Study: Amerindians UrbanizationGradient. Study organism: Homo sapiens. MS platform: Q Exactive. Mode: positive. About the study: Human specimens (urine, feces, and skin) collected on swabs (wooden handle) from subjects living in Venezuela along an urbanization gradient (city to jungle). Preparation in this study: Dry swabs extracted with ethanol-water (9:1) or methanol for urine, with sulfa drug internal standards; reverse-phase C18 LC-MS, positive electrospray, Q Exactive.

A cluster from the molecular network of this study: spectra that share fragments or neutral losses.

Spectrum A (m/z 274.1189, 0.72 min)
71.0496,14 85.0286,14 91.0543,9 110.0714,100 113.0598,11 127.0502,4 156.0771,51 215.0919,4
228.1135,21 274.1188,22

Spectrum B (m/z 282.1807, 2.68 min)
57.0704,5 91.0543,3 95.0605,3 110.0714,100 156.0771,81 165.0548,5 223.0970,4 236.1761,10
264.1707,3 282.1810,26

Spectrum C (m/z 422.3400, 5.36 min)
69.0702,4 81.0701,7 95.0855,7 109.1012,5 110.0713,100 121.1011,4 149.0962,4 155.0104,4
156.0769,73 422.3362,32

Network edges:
B = A +H8 (8.0618)
C = B +C10H20 (140.1593)

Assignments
A: Level 3: C14H15N3O3 | [M+H]+ | O=C(Cc1ccccc1)NC(Cc1cnc[nH]1)C(=O)O or isomer
B: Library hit: CCCCCCCC(=O)NC(Cc1c[nH]cn1)C(=O)O; C14H23N3O3; [M+H]+. Could also be His-C8:0 (CCCCCCCC(=O)NC(Cc1ncc[nH]1)C(=O)O).
C: [M+H]+ of C24H43N3O3; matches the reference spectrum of CCCCCCCCCCCCCCCCCC(=O)NC(Cc1c[nH]cn1)C(=O)O. Branching and double-bond position are not determined by this spectrum.
